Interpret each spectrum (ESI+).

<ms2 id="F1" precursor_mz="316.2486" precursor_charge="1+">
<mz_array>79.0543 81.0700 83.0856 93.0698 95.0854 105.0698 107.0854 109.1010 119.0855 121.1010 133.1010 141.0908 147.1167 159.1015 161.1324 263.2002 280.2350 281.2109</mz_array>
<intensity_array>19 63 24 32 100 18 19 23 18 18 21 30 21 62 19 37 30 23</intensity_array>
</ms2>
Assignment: C17H34NO4+; most likely C17H30O4 as [M+NH4]+. No structure assigned. Observed at 256 s.
Peak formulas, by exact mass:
- m/z 79.0543 C6H7+
- m/z 81.0700 C6H9+
- m/z 83.0856 C6H11+
- m/z 93.0698 C7H9+
- m/z 95.0854 C7H11+
- m/z 105.0698 C8H9+
- m/z 107.0854 C8H11+
- m/z 109.1010 C8H13+
- m/z 119.0855 C9H11+ (loss of C8H23NO4)
- m/z 133.1010 C10H13+ (loss of C7H21NO4)
- m/z 141.0908 C8H13O2+ (loss of C9H21NO2)
- m/z 147.1167 C11H15+ (loss of C6H19NO4)
- m/z 159.1015 C8H15O3+ (loss of C9H19NO)
- m/z 161.1324 C12H17+ (loss of C5H17NO4)
- m/z 263.2002 C17H27O2+ (loss of 2 H2O + NH3)
- m/z 281.2109 C17H29O3+ (loss of H2O + NH3)

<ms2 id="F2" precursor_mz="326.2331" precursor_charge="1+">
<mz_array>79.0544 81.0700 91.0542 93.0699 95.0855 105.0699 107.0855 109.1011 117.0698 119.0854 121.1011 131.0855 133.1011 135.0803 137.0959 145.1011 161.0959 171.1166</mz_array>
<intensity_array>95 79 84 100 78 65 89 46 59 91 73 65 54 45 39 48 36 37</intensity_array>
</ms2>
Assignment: C18H32NO4+; most likely C18H28O4 as [M+NH4]+. No structure assigned. Observed at 252 s.
Peak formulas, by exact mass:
- m/z 79.0544 C6H7+
- m/z 81.0700 C6H9+
- m/z 91.0542 C7H7+
- m/z 93.0699 C7H9+
- m/z 95.0855 C7H11+
- m/z 105.0699 C8H9+
- m/z 107.0855 C8H11+
- m/z 109.1011 C8H13+
- m/z 117.0698 C9H9+
- m/z 119.0854 C9H11+
- m/z 131.0855 C10H11+ (loss of C8H21NO4)
- m/z 133.1011 C10H13+ (loss of C8H19NO4)
- m/z 135.0803 C9H11O+ (loss of C9H21NO3)
- m/z 137.0959 C9H13O+ (loss of C9H19NO3)
- m/z 145.1011 C11H13+ (loss of C7H19NO4)
- m/z 161.0959 C11H13O+ (loss of C7H19NO3)
- m/z 171.1166 C13H15+ (loss of C5H17NO4)

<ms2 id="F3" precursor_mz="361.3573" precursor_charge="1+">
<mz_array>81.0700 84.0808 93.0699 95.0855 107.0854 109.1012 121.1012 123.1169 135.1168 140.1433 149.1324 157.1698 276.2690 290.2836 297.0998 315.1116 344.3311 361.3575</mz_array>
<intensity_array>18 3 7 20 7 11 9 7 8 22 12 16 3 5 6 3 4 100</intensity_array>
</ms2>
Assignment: C24H45N2+; most likely C24H44N2 as [M+H]+. No structure assigned. Observed at 228 s.
Peak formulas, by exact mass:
- m/z 81.0700 C6H9+
- m/z 84.0808 C5H10N+
- m/z 93.0699 C7H9+
- m/z 95.0855 C7H11+
- m/z 107.0854 C8H11+
- m/z 109.1012 C8H13+
- m/z 123.1169 C9H15+
- m/z 135.1168 C10H15+
- m/z 140.1433 C9H18N+
- m/z 149.1324 C11H17+
- m/z 157.1698 C9H21N2+
- m/z 276.2690 C19H34N+ (loss of C5H11N)
- m/z 290.2836 C20H36N+ (loss of C4H9N)
- m/z 344.3311 C24H42N+ (loss of NH3)
- m/z 361.3575 C24H45N2+ precursor
Candidates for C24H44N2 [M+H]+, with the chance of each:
- CC(C)=CCCC(C)=CCCC(C)=CCN(CC=C(C)C)CCCCN (in silico) (0.21)
- not listed (0.79)

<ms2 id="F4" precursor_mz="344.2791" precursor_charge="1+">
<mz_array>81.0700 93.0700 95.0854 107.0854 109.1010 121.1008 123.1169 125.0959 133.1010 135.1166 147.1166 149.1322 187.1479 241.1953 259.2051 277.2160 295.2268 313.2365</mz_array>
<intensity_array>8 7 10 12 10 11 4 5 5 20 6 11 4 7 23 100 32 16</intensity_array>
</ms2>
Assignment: The ion is C19H38NO4+. Observed at 248 s.
Peak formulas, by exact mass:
- m/z 81.0700 C6H9+
- m/z 93.0700 C7H9+
- m/z 95.0854 C7H11+
- m/z 107.0854 C8H11+
- m/z 109.1010 C8H13+
- m/z 123.1169 C9H15+
- m/z 125.0959 C8H13O+
- m/z 133.1010 C10H13+
- m/z 135.1166 C10H15+
- m/z 147.1166 C11H15+ (loss of C8H23NO4)
- m/z 149.1322 C11H17+ (loss of C8H21NO4)
- m/z 187.1479 C14H19+ (loss of C5H19NO4)
- m/z 241.1953 C18H25+ (loss of CH13NO4)
- m/z 259.2051 C18H27O+ (loss of CH11NO3)
- m/z 277.2160 C18H29O2+ (loss of CH9NO2)
- m/z 295.2268 C18H31O3+ (loss of CH7NO)
- m/z 313.2365 C18H33O4+ (loss of CH5N)

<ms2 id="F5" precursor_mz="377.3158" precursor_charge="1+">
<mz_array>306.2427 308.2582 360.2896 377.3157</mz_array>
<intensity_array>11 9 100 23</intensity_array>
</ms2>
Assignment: The ion is C23H41N2O2+. Observed at 239 s.
Peak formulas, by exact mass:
- m/z 306.2427 C19H32NO2+ (loss of C4H9N)
- m/z 308.2582 C19H34NO2+ (loss of C4H7N)
- m/z 360.2896 C23H38NO2+ (loss of NH3)
- m/z 377.3157 C23H41N2O2+ precursor

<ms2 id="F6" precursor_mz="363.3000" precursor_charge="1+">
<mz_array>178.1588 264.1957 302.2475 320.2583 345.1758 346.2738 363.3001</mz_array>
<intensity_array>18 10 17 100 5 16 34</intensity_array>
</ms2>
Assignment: Best ion formula, uncertain: C22H39N2O2+. Observed at 237 s.
Peak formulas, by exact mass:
- m/z 178.1588 C12H20N+ (loss of C10H19NO2)
- m/z 264.1957 C16H26NO2+ (loss of C6H13N)
- m/z 302.2475 C20H32NO+ (loss of C2H7NO)
- m/z 320.2583 C20H34NO2+ (loss of C2H5N)
- m/z 346.2738 C22H36NO2+ (loss of NH3)
- m/z 363.3001 C22H39N2O2+ precursor

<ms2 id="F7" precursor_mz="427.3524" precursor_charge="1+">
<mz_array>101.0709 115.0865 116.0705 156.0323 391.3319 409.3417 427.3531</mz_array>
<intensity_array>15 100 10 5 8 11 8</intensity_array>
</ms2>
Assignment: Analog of Ornithine-C19:0 (CCCCCCCCCCCCCCCCCCC(=O)NC(CCCN)C(=O)O); mass difference +13.9793, +O -H2. 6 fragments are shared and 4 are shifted. So [M+H]+ of C24H46N2O4. The scaffold is a hypothesis. Observed at 278 s.
Peak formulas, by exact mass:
- m/z 101.0709 C4H9N2O+
- m/z 115.0865 C5H11N2O+
- m/z 116.0705 C5H10NO2+
- m/z 391.3319 C24H43N2O2+ (loss of 2 H2O)
- m/z 409.3417 C24H45N2O3+ (loss of H2O)
- m/z 427.3531 C24H47N2O4+ precursor

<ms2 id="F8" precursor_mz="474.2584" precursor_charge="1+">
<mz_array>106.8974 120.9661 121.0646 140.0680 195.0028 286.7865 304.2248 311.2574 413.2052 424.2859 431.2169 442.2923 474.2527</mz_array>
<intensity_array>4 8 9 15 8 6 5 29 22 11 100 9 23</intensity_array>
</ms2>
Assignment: C21H42NNaO7P+; most likely C21H42NO7P as [M+Na]+. No structure assigned. Likely class: Glycerophospholipids. Observed at 273 s.
Peak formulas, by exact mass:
- m/z 121.0646 C8H9O+
- m/z 140.0680 C5H11NNaO2+
- m/z 195.0028 C3H9NaO6P+
- m/z 304.2248 C17H31NNaO2+ (loss of C4H11O5P)
- m/z 311.2574 C19H35O3+ (loss of C2H7NNaO4P)
- m/z 413.2052 C19H35NaO6P+ (loss of C2H7NO)
- m/z 431.2169 C19H37NaO7P+ (loss of C2H5N)

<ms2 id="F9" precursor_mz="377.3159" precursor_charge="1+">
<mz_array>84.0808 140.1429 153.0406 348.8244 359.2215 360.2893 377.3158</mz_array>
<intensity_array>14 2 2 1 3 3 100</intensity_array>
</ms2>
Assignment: The ion is C23H41N2O2+. Observed at 261 s.
Peak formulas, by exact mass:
- m/z 84.0808 C5H10N+
- m/z 140.1429 C9H18N+
- m/z 360.2893 C23H38NO2+ (loss of NH3)
- m/z 377.3158 C23H41N2O2+ precursor

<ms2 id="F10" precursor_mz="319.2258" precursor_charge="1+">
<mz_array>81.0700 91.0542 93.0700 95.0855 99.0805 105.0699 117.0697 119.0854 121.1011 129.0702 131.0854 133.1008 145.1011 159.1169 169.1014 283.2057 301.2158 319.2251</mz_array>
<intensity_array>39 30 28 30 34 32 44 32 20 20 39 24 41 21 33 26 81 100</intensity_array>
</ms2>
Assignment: The ion is C20H31O3+. Observed at 241 s.
Peak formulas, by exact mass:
- m/z 81.0700 C6H9+
- m/z 91.0542 C7H7+
- m/z 93.0700 C7H9+
- m/z 95.0855 C7H11+
- m/z 99.0805 C6H11O+
- m/z 105.0699 C8H9+
- m/z 117.0697 C9H9+
- m/z 119.0854 C9H11+
- m/z 129.0702 C10H9+ (loss of C10H22O3)
- m/z 131.0854 C10H11+ (loss of C10H20O3)
- m/z 133.1008 C10H13+ (loss of C10H18O3)
- m/z 145.1011 C11H13+ (loss of C9H18O3)
- m/z 159.1169 C12H15+ (loss of C8H16O3)
- m/z 169.1014 C13H13+ (loss of C7H18O3)
- m/z 283.2057 C20H27O+ (loss of 2 H2O)
- m/z 301.2158 C20H29O2+ (loss of H2O)
- m/z 319.2251 C20H31O3+ precursor

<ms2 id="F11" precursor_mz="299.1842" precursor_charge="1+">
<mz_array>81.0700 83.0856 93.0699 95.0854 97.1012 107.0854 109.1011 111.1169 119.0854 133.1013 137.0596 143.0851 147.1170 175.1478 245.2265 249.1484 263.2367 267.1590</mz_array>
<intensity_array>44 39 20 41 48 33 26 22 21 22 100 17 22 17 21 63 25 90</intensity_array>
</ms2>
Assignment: C16H27O5+; most likely C16H26O5 as [M+H]+. No structure assigned. Observed at 251 s.
Peak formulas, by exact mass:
- m/z 81.0700 C6H9+
- m/z 83.0856 C6H11+
- m/z 93.0699 C7H9+
- m/z 95.0854 C7H11+
- m/z 97.1012 C7H13+
- m/z 107.0854 C8H11+ (loss of C8H16O5)
- m/z 109.1011 C8H13+ (loss of C8H14O5)
- m/z 111.1169 C8H15+ (loss of C8H12O5)
- m/z 119.0854 C9H11+ (loss of C7H16O5)
- m/z 133.1013 C10H13+ (loss of C6H14O5)
- m/z 137.0596 C8H9O2+ (loss of C8H18O3)
- m/z 143.0851 C11H11+ (loss of C5H16O5)
- m/z 147.1170 C11H15+ (loss of C5H12O5)
- m/z 175.1478 C13H19+ (loss of C3H8O5)
- m/z 249.1484 C15H21O3+ (loss of CH6O2)
- m/z 267.1590 C15H23O4+ (loss of CH4O)
Candidates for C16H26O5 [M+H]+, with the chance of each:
- 9-(2-methoxy-3,4-dimethyl-5-oxofuran-2-yl)nonanoic acid, COC1(CCCCCCCCC(=O)O)OC(=O)C(C)=C1C (in silico) (0.13)
- not listed (0.87)

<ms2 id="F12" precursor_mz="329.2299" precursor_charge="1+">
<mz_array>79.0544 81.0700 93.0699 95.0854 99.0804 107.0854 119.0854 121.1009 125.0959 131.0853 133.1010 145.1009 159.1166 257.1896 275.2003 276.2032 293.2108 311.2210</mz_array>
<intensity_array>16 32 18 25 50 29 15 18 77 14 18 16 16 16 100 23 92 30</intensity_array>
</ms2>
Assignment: The ion is C18H33O5+. Observed at 246 s.
Peak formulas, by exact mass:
- m/z 79.0544 C6H7+
- m/z 81.0700 C6H9+
- m/z 93.0699 C7H9+
- m/z 95.0854 C7H11+
- m/z 99.0804 C6H11O+
- m/z 107.0854 C8H11+
- m/z 119.0854 C9H11+
- m/z 125.0959 C8H13O+
- m/z 131.0853 C10H11+ (loss of C8H22O5)
- m/z 133.1010 C10H13+ (loss of C8H20O5)
- m/z 145.1009 C11H13+ (loss of C7H20O5)
- m/z 159.1166 C12H15+ (loss of C6H18O5)
- m/z 257.1896 C18H25O+ (loss of H8O4)
- m/z 275.2003 C18H27O2+ (loss of 3 H2O)
- m/z 293.2108 C18H29O3+ (loss of 2 H2O)
- m/z 311.2210 C18H31O4+ (loss of H2O)

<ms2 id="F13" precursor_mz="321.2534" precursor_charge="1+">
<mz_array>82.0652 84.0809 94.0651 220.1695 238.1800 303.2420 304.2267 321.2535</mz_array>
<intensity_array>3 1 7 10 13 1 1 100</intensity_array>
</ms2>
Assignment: Best ion formula, uncertain: C19H33N2O2+. Observed at 231 s.
Peak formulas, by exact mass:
- m/z 82.0652 C5H8N+
- m/z 84.0809 C5H10N+
- m/z 94.0651 C6H8N+
- m/z 220.1695 C14H22NO+ (loss of C5H11NO)
- m/z 238.1800 C14H24NO2+ (loss of C5H9N)
- m/z 303.2420 C19H31N2O+ (loss of H2O)
- m/z 304.2267 C19H30NO2+ (loss of NH3)
- m/z 321.2535 C19H33N2O2+ precursor

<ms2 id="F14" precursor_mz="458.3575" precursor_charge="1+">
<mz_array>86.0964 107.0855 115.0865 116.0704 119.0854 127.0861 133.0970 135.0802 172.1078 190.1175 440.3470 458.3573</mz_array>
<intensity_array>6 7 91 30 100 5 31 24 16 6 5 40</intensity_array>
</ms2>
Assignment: C24H48N3O5+; most likely C24H47N3O5 as [M+H]+. No structure assigned. Likely class: Carboxylic acids and derivatives. Observed at 266 s.
Peak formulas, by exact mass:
- m/z 86.0964 C5H12N+
- m/z 107.0855 C8H11+
- m/z 115.0865 C5H11N2O+
- m/z 116.0704 C5H10NO2+
- m/z 119.0854 C9H11+
- m/z 127.0861 C6H11N2O+
- m/z 133.0970 C5H13N2O2+
- m/z 135.0802 C9H11O+
- m/z 172.1078 C7H14N3O2+
- m/z 190.1175 C7H16N3O3+
- m/z 440.3470 C24H46N3O4+ (loss of H2O)
- m/z 458.3573 C24H48N3O5+ precursor
Candidates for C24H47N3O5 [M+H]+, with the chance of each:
- CCCCCCCCCCCCCCC(O)CC(=O)NCC(=O)NC(CCCN)C(=O)O (in silico) (0.22)
- not listed (0.78)

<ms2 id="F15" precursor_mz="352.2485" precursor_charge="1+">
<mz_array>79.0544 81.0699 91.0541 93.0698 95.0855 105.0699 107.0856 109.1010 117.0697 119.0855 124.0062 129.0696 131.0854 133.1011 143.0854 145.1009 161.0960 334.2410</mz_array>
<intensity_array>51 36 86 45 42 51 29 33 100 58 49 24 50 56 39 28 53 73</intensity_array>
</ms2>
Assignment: C20H34NO4+; most likely C20H30O4 as [M+NH4]+. No structure assigned. Observed at 269 s.
Peak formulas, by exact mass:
- m/z 79.0544 C6H7+
- m/z 81.0699 C6H9+
- m/z 91.0541 C7H7+
- m/z 93.0698 C7H9+
- m/z 95.0855 C7H11+
- m/z 105.0699 C8H9+
- m/z 107.0856 C8H11+
- m/z 109.1010 C8H13+
- m/z 117.0697 C9H9+
- m/z 119.0855 C9H11+
- m/z 129.0696 C10H9+
- m/z 131.0854 C10H11+
- m/z 133.1011 C10H13+
- m/z 143.0854 C11H11+
- m/z 145.1009 C11H13+
- m/z 161.0960 C11H13O+ (loss of C9H21NO3)

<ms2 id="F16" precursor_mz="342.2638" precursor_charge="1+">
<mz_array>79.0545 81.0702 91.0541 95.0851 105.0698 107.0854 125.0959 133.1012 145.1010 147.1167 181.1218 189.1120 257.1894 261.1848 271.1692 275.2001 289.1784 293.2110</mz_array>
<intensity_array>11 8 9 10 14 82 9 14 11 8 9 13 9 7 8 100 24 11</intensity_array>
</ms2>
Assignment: Best ion formula, uncertain: C19H36NO4+. This ion alone may not settle the call. Observed at 244 s.
Peak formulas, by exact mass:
- m/z 79.0545 C6H7+
- m/z 81.0702 C6H9+
- m/z 91.0541 C7H7+
- m/z 95.0851 C7H11+
- m/z 105.0698 C8H9+
- m/z 107.0854 C8H11+
- m/z 125.0959 C8H13O+
- m/z 133.1012 C10H13+
- m/z 145.1010 C11H13+ (loss of C8H23NO4)
- m/z 147.1167 C11H15+ (loss of C8H21NO4)
- m/z 181.1218 C11H17O2+ (loss of C8H19NO2)
- m/z 189.1120 C9H17O4+ (loss of C10H19N)
- m/z 257.1894 C18H25O+ (loss of CH11NO3)
- m/z 261.1848 C17H25O2+ (loss of C2H11NO2)
- m/z 275.2001 C18H27O2+ (loss of CH9NO2)
- m/z 293.2110 C18H29O3+ (loss of CH7NO)

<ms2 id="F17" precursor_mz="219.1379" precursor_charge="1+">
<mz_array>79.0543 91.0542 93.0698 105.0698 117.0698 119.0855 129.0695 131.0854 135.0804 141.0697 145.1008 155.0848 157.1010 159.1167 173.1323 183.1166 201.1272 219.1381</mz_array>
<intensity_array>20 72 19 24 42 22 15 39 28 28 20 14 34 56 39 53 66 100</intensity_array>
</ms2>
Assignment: The ion is C14H19O2+. Observed at 230 s.
Peak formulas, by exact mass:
- m/z 79.0543 C6H7+ (loss of C8H12O2)
- m/z 91.0542 C7H7+ (loss of C7H12O2)
- m/z 93.0698 C7H9+ (loss of C7H10O2)
- m/z 105.0698 C8H9+ (loss of C6H10O2)
- m/z 117.0698 C9H9+ (loss of C5H10O2)
- m/z 119.0855 C9H11+ (loss of C5H8O2)
- m/z 129.0695 C10H9+ (loss of C4H10O2)
- m/z 131.0854 C10H11+ (loss of C4H8O2)
- m/z 135.0804 C9H11O+ (loss of C5H8O)
- m/z 141.0697 C11H9+ (loss of C3H10O2)
- m/z 145.1008 C11H13+ (loss of C3H6O2)
- m/z 155.0848 C12H11+ (loss of C2H8O2)
- m/z 157.1010 C12H13+ (loss of C2H6O2)
- m/z 159.1167 C12H15+ (loss of C2H4O2)
- m/z 173.1323 C13H17+ (loss of CH2O2)
- m/z 183.1166 C14H15+ (loss of 2 H2O)
- m/z 201.1272 C14H17O+ (loss of H2O)
- m/z 219.1381 C14H19O2+ precursor

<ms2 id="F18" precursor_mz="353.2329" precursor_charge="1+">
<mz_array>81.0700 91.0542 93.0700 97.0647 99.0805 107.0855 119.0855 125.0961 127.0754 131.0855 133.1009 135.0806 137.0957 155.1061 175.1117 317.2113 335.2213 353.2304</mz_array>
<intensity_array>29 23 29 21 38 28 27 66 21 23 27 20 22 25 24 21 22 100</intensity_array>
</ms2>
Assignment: The ion is C20H33O5+. Observed at 259 s.
Peak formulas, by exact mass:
- m/z 81.0700 C6H9+
- m/z 91.0542 C7H7+
- m/z 93.0700 C7H9+
- m/z 97.0647 C6H9O+
- m/z 99.0805 C6H11O+
- m/z 107.0855 C8H11+
- m/z 119.0855 C9H11+
- m/z 125.0961 C8H13O+
- m/z 127.0754 C7H11O2+
- m/z 131.0855 C10H11+
- m/z 133.1009 C10H13+
- m/z 135.0806 C9H11O+
- m/z 137.0957 C9H13O+
- m/z 155.1061 C9H15O2+ (loss of C11H18O3)
- m/z 175.1117 C12H15O+ (loss of C8H18O4)
- m/z 317.2113 C20H29O3+ (loss of 2 H2O)
- m/z 335.2213 C20H31O4+ (loss of H2O)
- m/z 353.2304 C20H33O5+ precursor

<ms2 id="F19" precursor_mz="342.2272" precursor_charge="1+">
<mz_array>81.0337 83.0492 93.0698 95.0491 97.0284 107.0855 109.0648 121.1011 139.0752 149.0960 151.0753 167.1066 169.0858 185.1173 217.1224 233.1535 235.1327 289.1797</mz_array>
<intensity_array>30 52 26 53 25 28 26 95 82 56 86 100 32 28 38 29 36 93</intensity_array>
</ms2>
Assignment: C18H32NO5+; most likely C18H28O5 as [M+NH4]+. No structure assigned. Observed at 237 s.
Peak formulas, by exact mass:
- m/z 81.0337 C5H5O+
- m/z 83.0492 C5H7O+
- m/z 93.0698 C7H9+
- m/z 95.0491 C6H7O+
- m/z 97.0284 C5H5O2+
- m/z 107.0855 C8H11+
- m/z 109.0648 C7H9O+
- m/z 139.0752 C8H11O2+
- m/z 149.0960 C10H13O+ (loss of C8H19NO4)
- m/z 151.0753 C9H11O2+ (loss of C9H21NO3)
- m/z 167.1066 C10H15O2+ (loss of C8H17NO3)
- m/z 169.0858 C9H13O3+ (loss of C9H19NO2)
- m/z 185.1173 C10H17O3+ (loss of C8H15NO2)
- m/z 233.1535 C15H21O2+ (loss of C3H11NO3)
- m/z 289.1797 C18H25O3+ (loss of 2 H2O + NH3)

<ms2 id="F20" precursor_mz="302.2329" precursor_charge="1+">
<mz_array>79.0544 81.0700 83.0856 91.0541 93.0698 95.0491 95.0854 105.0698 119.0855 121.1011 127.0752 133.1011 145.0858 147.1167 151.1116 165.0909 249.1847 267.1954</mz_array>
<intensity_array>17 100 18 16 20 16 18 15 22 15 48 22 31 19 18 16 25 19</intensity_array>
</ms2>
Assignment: C16H32NO4+; most likely C16H28O4 as [M+NH4]+. No structure assigned. Observed at 245 s.
Peak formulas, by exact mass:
- m/z 79.0544 C6H7+
- m/z 81.0700 C6H9+
- m/z 83.0856 C6H11+
- m/z 91.0541 C7H7+
- m/z 93.0698 C7H9+
- m/z 95.0491 C6H7O+
- m/z 95.0854 C7H11+
- m/z 105.0698 C8H9+ (loss of C8H23NO4)
- m/z 119.0855 C9H11+ (loss of C7H21NO4)
- m/z 127.0752 C7H11O2+ (loss of C9H21NO2)
- m/z 133.1011 C10H13+ (loss of C6H19NO4)
- m/z 145.0858 C7H13O3+ (loss of C9H19NO)
- m/z 147.1167 C11H15+ (loss of C5H17NO4)
- m/z 151.1116 C10H15O+ (loss of C6H17NO3)
- m/z 165.0909 C10H13O2+ (loss of C6H19NO2)
- m/z 249.1847 C16H25O2+ (loss of 2 H2O + NH3)
- m/z 267.1954 C16H27O3+ (loss of H2O + NH3)

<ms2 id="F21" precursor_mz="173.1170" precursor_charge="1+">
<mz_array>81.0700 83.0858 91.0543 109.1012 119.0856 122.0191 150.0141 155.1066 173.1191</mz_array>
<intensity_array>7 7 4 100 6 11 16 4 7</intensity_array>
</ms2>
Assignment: C9H17O3+; most likely C9H16O3 as [M+H]+. No structure assigned. Observed at 270 s.
Peak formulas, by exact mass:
- m/z 81.0700 C6H9+ (loss of C3H8O3)
- m/z 83.0858 C6H11+ (loss of C3H6O3)
- m/z 91.0543 C7H7+ (loss of C2H10O3)
- m/z 109.1012 C8H13+ (loss of CH2O2 + H2O)
- m/z 119.0856 C9H11+ (loss of 3 H2O)
- m/z 155.1066 C9H15O2+ (loss of H2O)
- m/z 173.1191 C9H17O3+ precursor
Candidates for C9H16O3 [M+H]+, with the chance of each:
- FA 9:1+1O, O=CCCCCCCCC(=O)O (0.07)
- 8-oxo-nonanoic acid, CC(=O)CCCCCCC(=O)O (0.07)
- not listed (0.86)

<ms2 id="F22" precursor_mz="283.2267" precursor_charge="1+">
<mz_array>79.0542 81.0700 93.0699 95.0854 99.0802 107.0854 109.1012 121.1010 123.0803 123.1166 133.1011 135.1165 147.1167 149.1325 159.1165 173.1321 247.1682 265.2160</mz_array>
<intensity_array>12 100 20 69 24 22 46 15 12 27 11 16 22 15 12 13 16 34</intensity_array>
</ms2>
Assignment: The ion is C17H31O3+. Observed at 232 s.
Peak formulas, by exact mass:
- m/z 79.0542 C6H7+
- m/z 81.0700 C6H9+
- m/z 93.0699 C7H9+ (loss of C10H22O3)
- m/z 95.0854 C7H11+ (loss of C10H20O3)
- m/z 99.0802 C6H11O+ (loss of C11H20O2)
- m/z 107.0854 C8H11+ (loss of C9H20O3)
- m/z 109.1012 C8H13+ (loss of C9H18O3)
- m/z 123.0803 C8H11O+ (loss of C9H20O2)
- m/z 123.1166 C9H15+ (loss of C8H16O3)
- m/z 133.1011 C10H13+ (loss of C7H18O3)
- m/z 135.1165 C10H15+ (loss of C7H16O3)
- m/z 147.1167 C11H15+ (loss of C6H16O3)
- m/z 149.1325 C11H17+ (loss of C6H14O3)
- m/z 265.2160 C17H29O2+ (loss of H2O)

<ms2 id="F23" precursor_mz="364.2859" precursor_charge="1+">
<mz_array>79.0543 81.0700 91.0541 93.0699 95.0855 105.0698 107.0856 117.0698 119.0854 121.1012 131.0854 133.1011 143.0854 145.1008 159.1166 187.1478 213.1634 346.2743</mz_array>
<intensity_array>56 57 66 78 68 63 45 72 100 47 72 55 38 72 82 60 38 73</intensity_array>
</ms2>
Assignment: The ion is C22H38NO3+. Observed at 256 s.
Peak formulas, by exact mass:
- m/z 79.0543 C6H7+
- m/z 81.0700 C6H9+
- m/z 91.0541 C7H7+
- m/z 93.0699 C7H9+
- m/z 95.0855 C7H11+
- m/z 105.0698 C8H9+
- m/z 107.0856 C8H11+
- m/z 117.0698 C9H9+
- m/z 119.0854 C9H11+
- m/z 131.0854 C10H11+
- m/z 133.1011 C10H13+
- m/z 143.0854 C11H11+
- m/z 145.1008 C11H13+
- m/z 159.1166 C12H15+
- m/z 187.1478 C14H19+ (loss of C8H19NO3)
- m/z 346.2743 C22H36NO2+ (loss of H2O)

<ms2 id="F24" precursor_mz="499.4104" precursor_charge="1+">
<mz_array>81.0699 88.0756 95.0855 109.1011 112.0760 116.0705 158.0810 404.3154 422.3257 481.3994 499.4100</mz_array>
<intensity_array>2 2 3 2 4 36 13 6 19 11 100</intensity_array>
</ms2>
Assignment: Best ion formula, uncertain: C28H55N2O5+. Observed at 243 s.
Peak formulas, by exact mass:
- m/z 81.0699 C6H9+
- m/z 88.0756 C4H10NO+
- m/z 95.0855 C7H11+
- m/z 109.1011 C8H13+
- m/z 112.0760 C6H10NO+
- m/z 116.0705 C5H10NO2+
- m/z 158.0810 C7H12NO3+
- m/z 404.3154 C25H42NO3+ (loss of C3H13NO2)
- m/z 422.3257 C25H44NO4+ (loss of C3H11NO)
- m/z 481.3994 C28H53N2O4+ (loss of H2O)
- m/z 499.4100 C28H55N2O5+ precursor

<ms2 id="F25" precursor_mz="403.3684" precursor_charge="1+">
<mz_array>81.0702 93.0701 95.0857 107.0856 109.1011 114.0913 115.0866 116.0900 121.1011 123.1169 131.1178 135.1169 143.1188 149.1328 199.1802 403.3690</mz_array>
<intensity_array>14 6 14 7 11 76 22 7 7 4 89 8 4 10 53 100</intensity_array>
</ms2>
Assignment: C26H47N2O+; most likely C26H46N2O as [M+H]+. No structure assigned. Likely class: Prenol lipids. Observed at 266 s.
Peak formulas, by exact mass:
- m/z 81.0702 C6H9+
- m/z 93.0701 C7H9+
- m/z 95.0857 C7H11+
- m/z 107.0856 C8H11+
- m/z 109.1011 C8H13+
- m/z 114.0913 C6H12NO+
- m/z 115.0866 C5H11N2O+
- m/z 123.1169 C9H15+
- m/z 131.1178 C6H15N2O+
- m/z 135.1169 C10H15+
- m/z 143.1188 C7H15N2O+
- m/z 149.1328 C11H17+
- m/z 199.1802 C11H23N2O+
- m/z 403.3690 C26H47N2O+ precursor
Candidates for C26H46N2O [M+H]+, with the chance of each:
- CC(=O)NCCCCN(CC=C(C)C)CC=C(C)CCC=C(C)CCC=C(C)C (in silico) (0.16)
- not listed (0.84)

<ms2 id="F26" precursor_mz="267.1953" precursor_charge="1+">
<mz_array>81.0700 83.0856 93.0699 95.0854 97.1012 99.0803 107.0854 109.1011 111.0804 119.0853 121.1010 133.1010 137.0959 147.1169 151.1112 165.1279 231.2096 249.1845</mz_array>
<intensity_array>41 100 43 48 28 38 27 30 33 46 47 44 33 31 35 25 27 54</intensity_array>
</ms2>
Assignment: The ion is C16H27O3+. Observed at 236 s.
Peak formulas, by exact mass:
- m/z 81.0700 C6H9+ (loss of C10H18O3)
- m/z 83.0856 C6H11+ (loss of C10H16O3)
- m/z 93.0699 C7H9+ (loss of C9H18O3)
- m/z 95.0854 C7H11+ (loss of C9H16O3)
- m/z 97.1012 C7H13+ (loss of C9H14O3)
- m/z 99.0803 C6H11O+ (loss of C10H16O2)
- m/z 107.0854 C8H11+ (loss of C8H16O3)
- m/z 109.1011 C8H13+ (loss of C8H14O3)
- m/z 111.0804 C7H11O+ (loss of C9H16O2)
- m/z 119.0853 C9H11+ (loss of C7H16O3)
- m/z 133.1010 C10H13+ (loss of C6H14O3)
- m/z 137.0959 C9H13O+ (loss of C7H14O2)
- m/z 147.1169 C11H15+ (loss of C5H12O3)
- m/z 151.1112 C10H15O+ (loss of C6H12O2)
- m/z 165.1279 C11H17O+ (loss of C5H10O2)
- m/z 249.1845 C16H25O2+ (loss of H2O)

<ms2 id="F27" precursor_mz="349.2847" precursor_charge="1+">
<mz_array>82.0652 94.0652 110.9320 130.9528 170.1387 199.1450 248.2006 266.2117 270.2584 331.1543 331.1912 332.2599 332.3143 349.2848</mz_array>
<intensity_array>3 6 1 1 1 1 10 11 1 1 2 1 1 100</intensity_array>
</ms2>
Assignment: The ion is C21H37N2O2+. Observed at 251 s.
Peak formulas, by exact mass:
- m/z 82.0652 C5H8N+
- m/z 94.0652 C6H8N+
- m/z 199.1450 C10H19N2O2+ (loss of C11H18)
- m/z 248.2006 C16H26NO+ (loss of C5H11NO)
- m/z 266.2117 C16H28NO2+ (loss of C5H9N)
- m/z 349.2848 C21H37N2O2+ precursor

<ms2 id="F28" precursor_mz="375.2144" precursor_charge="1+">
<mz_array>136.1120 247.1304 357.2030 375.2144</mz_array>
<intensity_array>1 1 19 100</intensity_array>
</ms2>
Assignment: C20H32NaO5+; most likely C20H32O5 as [M+Na]+. No structure assigned. Likely class: Fatty Acyls. Observed at 243 s.
Peak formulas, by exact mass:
- m/z 247.1304 C13H20NaO3+ (loss of C7H12O2)
- m/z 357.2030 C20H30NaO4+ (loss of H2O)
- m/z 375.2144 C20H32NaO5+ precursor
Candidates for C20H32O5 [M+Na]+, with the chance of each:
- Prostaglandin E2, CCCCCC(O)C=CC1C(O)CC(=O)C1CC=CCCCC(=O)O (0.49)
- PGI2, CCCCCC(O)C=CC1C(O)CC2OC(=CCCCC(=O)O)CC21 (0.17)
- PGD2 (LMFA03010004), CCCCCC(O)C=CC1C(=O)CC(O)C1CC=CCCCC(=O)O (0.07)
- CCCCCC1C(=O)CC(O)C1C=CC(O)CC=CCCCC(=O)O (0.04)
- Prostaglandin H2, CCCCCC(O)C=CC1C2CC(OO2)C1CC=CCCCC(=O)O (0.03)
- not listed (0.20)

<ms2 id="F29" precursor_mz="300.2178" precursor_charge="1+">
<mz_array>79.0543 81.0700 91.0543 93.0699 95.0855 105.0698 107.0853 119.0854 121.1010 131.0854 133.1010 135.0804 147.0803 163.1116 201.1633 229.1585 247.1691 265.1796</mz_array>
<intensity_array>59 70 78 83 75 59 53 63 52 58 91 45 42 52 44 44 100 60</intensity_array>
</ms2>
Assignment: Best ion formula, uncertain: C16H30NO4+. Observed at 238 s.
Peak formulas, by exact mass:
- m/z 79.0543 C6H7+
- m/z 81.0700 C6H9+
- m/z 91.0543 C7H7+
- m/z 93.0699 C7H9+
- m/z 95.0855 C7H11+
- m/z 105.0698 C8H9+ (loss of C8H21NO4)
- m/z 107.0853 C8H11+ (loss of C8H19NO4)
- m/z 119.0854 C9H11+ (loss of C7H19NO4)
- m/z 131.0854 C10H11+ (loss of C6H19NO4)
- m/z 133.1010 C10H13+ (loss of C6H17NO4)
- m/z 135.0804 C9H11O+ (loss of C7H19NO3)
- m/z 147.0803 C10H11O+ (loss of C6H19NO3)
- m/z 163.1116 C11H15O+ (loss of C5H15NO3)
- m/z 201.1633 C15H21+ (loss of CH9NO4)
- m/z 229.1585 C16H21O+ (loss of H9NO3)
- m/z 247.1691 C16H23O2+ (loss of 2 H2O + NH3)
- m/z 265.1796 C16H25O3+ (loss of H2O + NH3)

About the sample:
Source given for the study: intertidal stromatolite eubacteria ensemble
MS platform: Q Exactive
Preparation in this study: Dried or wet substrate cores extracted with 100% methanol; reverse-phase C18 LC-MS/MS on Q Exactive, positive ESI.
Sample metadata: method: C18 reverse phase, positive ESI, Q Exactive; extract: methanol (100%); time: day 2; core depth: middle; setting: Middle of pool; material: stromatolite substrate core
Dataset: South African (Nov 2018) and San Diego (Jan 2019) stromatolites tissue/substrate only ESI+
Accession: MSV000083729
